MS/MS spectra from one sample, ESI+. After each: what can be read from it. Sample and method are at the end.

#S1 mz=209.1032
106.0653 2
121.0762 2
134.0472 2
147.0551 4
149.0708 24 C8H9N2O+ (CH4N2O lost)
150.0745 2
175.0500 10
176.0534 1
192.0765 100 C9H10N3O2+ (NH3 lost)
193.0800 12
209.1029 4 C9H13N4O2+ precursor
Identity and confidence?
Composition C9H13N4O2+; not identified further. (p = 1.00). It comes off at 49 s.

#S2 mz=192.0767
106.0655 9 C7H8N+ (C2H2N2O2 lost)
107.0736 4
121.0761 9 C7H9N2+ (C2HNO2 lost)
132.0444 5 C8H6NO+ (CH4N2O lost)
134.0475 16 C7H6N2O+•
135.0438 16 C8H7O2+ (CH3N3 lost)
147.0551 27 C8H7N2O+ (CH3NO lost)
149.0709 100 C8H9N2O+ (HNCO lost)
150.0748 9
170.9729 6
175.0501 55 C9H7N2O2+ (NH3 lost)
176.0538 5
188.9246 7
192.0766 60 C9H10N3O2+ precursor
What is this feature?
Composition C9H10N3O2+; not identified further. (p = 1.00). It comes off at 51 s.

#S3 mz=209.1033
89.0611 2
103.0757 3
121.0762 2
147.0572 3
149.0708 26 C8H9N2O+ (CH4N2O lost)
150.0745 3
175.0501 10
192.0524 3
192.0766 100 C9H10N3O2+ (NH3 lost)
193.0826 12
193.0990 3
200.9184 3
203.9383 5
209.1035 5 C9H13N4O2+ precursor
Best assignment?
Composition C9H13N4O2+; not identified further. (p = 1.00). It comes off at 55 s.
Possible structures (probability): [3-(carbamoylamino)-4-methylphenyl]urea, Cc1ccc(NC(N)=O)cc1NC(N)=O as [M+H]+, p=0.19; [3-(carbamoylamino)-2-methylphenyl]urea, Cc1c(NC(N)=O)cccc1NC(N)=O as [M+H]+, p=0.06; (3-isocyanato-4-methylphenyl)urea, Cc1ccc(NC(N)=O)cc1N=C=O as [M+NH4]+, p=0.05; none of these, p=0.70

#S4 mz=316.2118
84.0820 5 C5H10N+
102.0916 38 C5H12NO+
115.0407 5
123.0931 19
123.1179 12 C9H15+
124.0962 5
155.0712 4
159.0652 24 C7H11O4+
167.1185 4
176.0941 17
216.1230 64 C10H18NO4+
217.1293 12
281.8627 4
316.2113 100 C16H30NO5+ precursor
Best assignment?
Ion C16H30NO5+, likely [M+H]+ of C16H29NO5; structure open. (p = 0.98). It comes off at 60 s.
Possible structures for C16H29NO5 [M+H]+ (probability): COC(=O)CCC(=O)OCCN1C(C)(C)CC(O)CC1(C)C, p=0.37; C=C(CC(=O)OC)OOCCN1C(C)(C)CC(O)CC1(C)C, p=0.04; CC1(C)CC(O)CC(C)(C)N1CCOC(=O)CCCC(=O)O (in silico), p=0.03; none of these, p=0.56

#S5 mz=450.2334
83.0506 6 C5H7O+
111.0457 13
127.0773 3
155.0701 100
156.0759 11
173.0833 27
174.0865 3
199.0982 3
217.1069 17 C10H17O5+
389.1801 13 C18H29O9+ (C2H7NO lost)
390.1857 2
433.1495 4
433.2066 83 C20H33O10+ (NH3 lost)
434.2093 27
Best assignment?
Composition C20H36NO10+; not identified further. Likely class: Carboxylic acids and derivatives. (p = 0.99). It comes off at 62 s.

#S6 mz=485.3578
84.0820 6 C5H10N+
102.0918 87 C5H12NO+
123.1178 6 C9H15+
184.1695 71 C11H22NO+
185.1755 6
253.0237 4
302.2007 15
385.2775 6 C25H37O3+
386.2781 4
410.0971 4
485.3583 100 C26H49N2O6+ precursor
Best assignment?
Ion C26H49N2O6+, likely [M+H]+ of C26H48N2O6; structure open. (p = 0.96). It comes off at 65 s.
Possible structures for C26H48N2O6 [M+H]+ (probability): CC1(C)CC(OC(=O)CCC(=O)OC2CC(C)(C)N(CCO)C(C)(C)C2)CC(C)(C)N1CCO, p=0.60; CCON1C(C)(C)CC(OC(=O)CCC(=O)OC2CC(C)(C)N(OCC)C(C)(C)C2)CC1(C)C, p=0.05; none of these, p=0.35

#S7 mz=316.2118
84.0818 3 C5H10N+
102.0928 41 C5H12NO+
103.0956 4
115.0401 4 C5H7O3+
123.0931 7
123.1178 4 C9H15+
155.0717 4
159.0673 14 C10H9NO+•
176.0915 17 C7H14NO4+
184.1727 3
216.1229 64 C10H18NO4+
217.1303 10
294.8724 10
316.2112 100 C16H30NO5+ precursor
Identity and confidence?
Ion C16H30NO5+, likely [M+H]+ of C16H29NO5; structure open. (p = 0.98). It comes off at 66 s.
Possible structures for C16H29NO5 [M+H]+ (probability): COC(=O)CCC(=O)OCCN1C(C)(C)CC(O)CC1(C)C, p=0.37; C=C(CC(=O)OC)OOCCN1C(C)(C)CC(O)CC1(C)C, p=0.04; CC1(C)CC(O)CC(C)(C)N1CCOC(=O)CCCC(=O)O (in silico), p=0.03; none of these, p=0.56

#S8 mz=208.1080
89.0602 15
103.0756 20 C5H11O2+
133.0862 5
149.0608 12 C9H9O2+ (CH5N3 lost)
149.0728 49
150.0761 4
174.9872 4
184.9692 15
185.9281 7
191.0462 4
191.0812 100 C10H11N2O2+ (NH3 lost)
192.0807 13
203.9381 26
208.1115 4
Identity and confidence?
Composition C10H14N3O2+; not identified further. (p = 0.96). It comes off at 85 s.

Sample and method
Organism or sample type: Homo sapiens
MS platform: Q Exactive
Study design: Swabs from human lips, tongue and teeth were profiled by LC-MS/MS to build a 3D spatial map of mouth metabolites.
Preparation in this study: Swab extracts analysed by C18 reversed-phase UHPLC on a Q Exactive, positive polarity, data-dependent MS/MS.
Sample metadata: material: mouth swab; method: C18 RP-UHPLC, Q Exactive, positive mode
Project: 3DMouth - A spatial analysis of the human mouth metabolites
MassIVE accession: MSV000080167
